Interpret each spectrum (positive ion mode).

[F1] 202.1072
75.0443 6 C3H7O2+
82.0654 3
83.0493 12 C5H7O+
84.0445 100 C4H6NO+
85.0284 5 C4H5O2+
86.0602 5 C4H8NO+
95.0493 5 C6H7O+
96.0443 3
97.0648 5 C6H9O+
98.0601 76 C5H8NO+
99.0441 19 C5H7O2+
100.0759 5 C5H10NO+
109.0648 4 C7H9O+ (loss of C2H7NO3)
110.0602 13 C6H8NO+ (loss of C3H8O3)
111.0442 13 C6H7O2+ (loss of C3H9NO2)
112.0759 5 C6H10NO+ (loss of C3H6O3)
114.0552 4
124.0756 10 C7H10NO+ (loss of C2H6O3)
125.0598 15 C7H9O2+ (loss of C2H7NO2)
126.0550 96 C6H8NO2+ (loss of C3H8O2)
128.0705 12 C6H10NO2+ (loss of C3H6O2)
128.9509 3
140.0706 85 C7H10NO2+ (loss of C2H6O2)
142.0863 18 C7H12NO2+ (loss of C2H4O2)
143.0704 6 C7H11O3+ (loss of C2H5NO)
152.0705 12 C8H10NO2+ (loss of CH6O2)
153.0542 10 C8H9O3+ (loss of CH7NO)
156.1020 3
160.0970 4 C7H14NO3+ (loss of C2H2O)
166.0860 10 C9H12NO2+ (loss of 2 H2O)
167.0701 3
170.0811 14 C8H12NO3+ (loss of CH4O)
174.0552 3
184.0968 17 C9H14NO3+ (loss of H2O)
184.1330 4
202.1073 50 C9H16NO4+ (precursor)
What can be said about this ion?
The ion is C9H16NO4+. Confidence 1.00. Eluted at 1.9 min.

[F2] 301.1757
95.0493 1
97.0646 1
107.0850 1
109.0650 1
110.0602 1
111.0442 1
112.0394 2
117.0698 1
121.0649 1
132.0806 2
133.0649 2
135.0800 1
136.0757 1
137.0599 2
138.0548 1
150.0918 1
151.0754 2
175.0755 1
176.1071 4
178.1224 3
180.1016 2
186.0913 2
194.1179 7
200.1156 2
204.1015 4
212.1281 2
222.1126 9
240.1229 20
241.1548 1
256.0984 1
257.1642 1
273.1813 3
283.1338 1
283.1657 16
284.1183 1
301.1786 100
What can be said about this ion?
No annotation. Eluted at 2.1 min.

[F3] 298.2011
80.0496 9 C5H6N+
81.0701 2
83.0855 9 C6H11+
88.0394 8 C3H6NO2+
93.0701 3 C7H9+
95.0855 7 C7H11+
98.0601 2
109.1012 3 C8H13+
111.0805 3 C7H11O+
113.0960 4 C7H13O+
119.0858 3 C9H11+
121.1012 5 C9H13+
126.0549 31 C6H8NO2+
137.0961 11 C9H13O+
140.1071 3
142.0861 2
152.0705 3 C8H10NO2+
164.1071 5 C10H14NO+
166.0862 3 C9H12NO2+
168.1019 31 C9H14NO2+
170.1176 4 C9H16NO2+
186.1124 63 C9H16NO3+
193.1588 7 C13H21O+
222.1484 2
234.1126 2
240.1607 4
253.1185 3
257.1002 3
264.1244 3
280.0814 3
280.1223 4
280.1565 6
280.1905 42 C16H26NO3+ (loss of H2O)
281.1134 3
281.1495 2
298.2014 100 C16H28NO4+ (precursor)
What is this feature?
The ion is C16H28NO4+. Confidence 1.00. Eluted at 2.0 min.

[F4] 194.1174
82.9332 2
91.0541 3 C7H7+
93.0698 1
94.0649 1
107.0492 2 C7H7O+ (loss of C4H9NO)
107.0849 1
111.9681 1
118.9544 1
120.0806 1
124.0761 1
129.9787 1
130.0168 1
134.0594 1
134.0967 3 C9H12N+ (loss of C2H4O2)
135.0440 17 C8H7O2+ (loss of C3H9N)
135.1037 1
137.0957 1
141.9706 6
142.9780 5
147.9566 1
148.0753 3 C9H10NO+ (loss of C2H6O)
148.1120 17 C10H14N+ (loss of CH2O2)
152.0707 1
156.9570 2
166.0862 23 C9H12NO2+ (loss of C2H4)
170.9729 12
176.0709 4
176.1069 36 C11H14NO+ (loss of H2O)
177.1267 1
194.1174 100 C11H16NO2+ (precursor)
Annotation?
The ion is C11H16NO2+. Confidence 0.99. Eluted at 2.0 min.

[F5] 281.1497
108.0807 1 C7H10N+
109.0646 2 C7H9O+
119.0854 2 C9H11+
122.0710 5
123.0791 14
124.0755 3 C7H10NO+
135.0804 1 C9H11O+
136.0756 2 C8H10NO+
139.1306 1
149.0965 1 C10H13O+
152.1073 1 C9H14NO+
163.0867 2 C9H11N2O+
164.1064 1 C10H14NO+
165.0772 2
175.0753 2 C11H11O2+
175.1116 1 C12H15O+
181.0987 2
207.1127 3 C11H15N2O2+ (loss of C3H6O2)
208.1348 1
218.0806 1 C12H12NO3+ (loss of C2H9NO)
218.1176 2 C13H16NO2+ (loss of CH5NO2)
219.1142 2
219.1491 1 C13H19N2O+ (loss of CH2O3)
220.0973 2 C12H14NO3+ (loss of C2H7NO)
235.1085 2 C12H15N2O3+ (loss of C2H6O)
235.1466 2
236.0891 1
236.1285 2 C13H18NO3+ (loss of CH3NO)
240.1215 4
245.1290 10 C14H17N2O2+ (loss of 2 H2O)
246.1126 2 C14H16NO3+ (loss of H2O + NH3)
263.1032 6
263.1395 22 C14H19N2O3+ (loss of H2O)
264.0878 3
264.1216 7
281.1510 100 C14H21N2O4+ (precursor)
Annotation?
The ion is C14H21N2O4+. Confidence 1.00. Eluted at 1.9 min.

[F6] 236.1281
84.9600 1
86.0603 1 C4H8NO+
105.0700 1 C8H9+
107.0857 1 C8H11+
110.0598 1 C6H8NO+
111.0446 1 C6H7O2+
113.0595 1 C6H9O2+
114.0630 1
134.0969 1 C9H12N+
148.1116 1 C10H14N+ (loss of C3H4O3)
162.0914 1 C10H12NO+ (loss of C3H6O2)
164.1072 1 C10H14NO+ (loss of C3H4O2)
172.1112 1 C12H14N+ (loss of CH2O2 + H2O)
174.1269 1 C12H16N+ (loss of CH2O3)
176.0710 1 C10H10NO2+ (loss of C3H8O)
176.1071 2 C11H14NO+ (loss of C2H4O2)
177.0539 1 C10H9O3+ (loss of C3H9N)
178.0867 1 C10H12NO2+ (loss of C3H6O)
189.0785 1
190.0864 2 C11H12NO2+ (loss of C2H6O)
190.1226 4 C12H16NO+ (loss of CH2O2)
190.1593 1
191.0821 2
192.1016 1 C11H14NO2+ (loss of C2H4O)
192.1379 1 C12H18NO+ (loss of CO2)
200.1070 2 C13H14NO+ (loss of 2 H2O)
204.0880 1
206.1176 1 C12H16NO2+ (loss of CH2O)
208.1331 1 C12H18NO2+ (loss of CO)
218.0817 2
218.1002 2
218.1178 12 C13H16NO2+ (loss of H2O)
218.1543 1
219.0762 1
219.1133 1
236.1284 100 C13H18NO3+ (precursor)
Identity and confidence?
Ion C13H18NO3+, likely [M+H]+ of C13H17NO3; structure open. Confidence 0.83. Eluted at 2.0 min.
Chance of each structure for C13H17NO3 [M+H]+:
  CC1=CC2(CCCCN3C(=O)CCC32)OC1=O, p=7%
  Virosine B, O=C1C=C2CC3C(O)CC2(O1)C1CCCCN31, p=5%
  Pandamarilactam 3x, CC1=CC(=CCCCN2CCCC2=O)OC1=O, p=4%
  not listed, p=84%

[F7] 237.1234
95.0490 1 C6H7O+
105.0693 1 C8H9+
110.0598 1 C6H8NO+
120.0808 7 C8H10N+
121.0755 2 C7H9N2+
122.0598 2 C7H8NO+
138.1026 3
140.0702 2 C7H10NO2+ (loss of C5H7NO)
145.1009 2 C11H13+ (loss of CH4N2O3)
148.0864 1
149.0955 1 C10H13O+ (loss of C2H4N2O2)
149.1068 1 C9H13N2+ (loss of C3H4O3)
150.0909 1 C9H12NO+ (loss of C3H5NO2)
159.0805 1 C11H11O+ (loss of CH6N2O2)
164.0702 1
164.1069 1 C10H14NO+ (loss of C2H3NO2)
174.0908 1 C11H12NO+ (loss of CH5NO2)
175.1221 3 C11H15N2+ (loss of CH2O3)
176.1069 3 C11H14NO+ (loss of CH3NO2)
177.1024 2 C10H13N2O+ (loss of C2H4O2)
178.0855 2 C10H12NO2+ (loss of C2H5NO)
191.1191 6
192.0642 1
192.1017 3 C11H14NO2+ (loss of CH3NO)
193.0972 2 C10H13N2O2+ (loss of C2H4O)
193.1338 1 C11H17N2O+ (loss of CO2)
195.0759 2 C9H11N2O3+ (loss of C3H6)
195.1138 1 C10H15N2O2+ (loss of C2H2O)
196.0952 1
201.1025 1 C12H13N2O+ (loss of 2 H2O)
209.1280 2 C11H17N2O2+ (loss of CO)
219.0544 2
219.0765 2
219.1123 25 C12H15N2O2+ (loss of H2O)
220.0968 5 C12H14NO3+ (loss of NH3)
237.1234 100 C12H17N2O3+ (precursor)
What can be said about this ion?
The ion is C12H17N2O3+. Confidence 1.00. Eluted at 2.0 min.

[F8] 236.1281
84.9597 1
86.0601 1 C4H8NO+
97.0647 1 C6H9O+
105.0697 1 C8H9+
111.0440 1 C6H7O2+
134.0964 1 C9H12N+
146.0961 1 C10H12N+ (loss of C3H6O3)
148.1118 1 C10H14N+ (loss of C3H4O3)
150.0909 1 C9H12NO+ (loss of C4H6O2)
150.1280 1 C10H16N+ (loss of C3H2O3)
162.0910 1 C10H12NO+ (loss of C3H6O2)
164.1069 1 C10H14NO+ (loss of C3H4O2)
172.0750 1 C11H10NO+ (loss of C2H8O2)
172.1113 1 C12H14N+ (loss of CH2O2 + H2O)
174.1276 1 C12H16N+ (loss of CH2O3)
176.0700 1 C10H10NO2+ (loss of C3H8O)
176.1071 1 C11H14NO+ (loss of C2H4O2)
178.0861 1 C10H12NO2+ (loss of C3H6O)
190.0868 1 C11H12NO2+ (loss of C2H6O)
190.1221 4 C12H16NO+ (loss of CH2O2)
191.0813 4
192.1021 2 C11H14NO2+ (loss of C2H4O)
192.1391 1 C12H18NO+ (loss of CO2)
195.1129 1
200.1071 1 C13H14NO+ (loss of 2 H2O)
204.0644 1
208.0236 1
212.9469 1
218.0819 1
218.0997 2
218.1179 10 C13H16NO2+ (loss of H2O)
218.1379 1
219.1128 1
221.1060 1
230.9567 2
236.1284 100 C13H18NO3+ (precursor)
Best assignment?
The ion is C13H18NO3+. Confidence 0.98. Eluted at 1.9 min.
Chance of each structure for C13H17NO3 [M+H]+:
  Virosine B, O=C1C=C2CC3C(O)CC2(O1)C1CCCCN31, p=19%
  O=C1C=C2C(O)CC3CC2(O1)C1CCCCN31, p=5%
  O=C1C=C2CC(O)C3CC2(O1)C1CCCCN31, p=5%
  CC1=CC2(CCCCN3C(=O)CCC32)OC1=O, p=4%
  not listed, p=67%

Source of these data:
Source given for the study: environmental samples
Acquired on: Q Exactive
Method: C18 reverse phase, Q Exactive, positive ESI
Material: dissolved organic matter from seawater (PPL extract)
Extract: solid phase extraction (PPL), methanol
Setting: oxycline
Dataset: Lab ETNP 2017 and 2018
MassIVE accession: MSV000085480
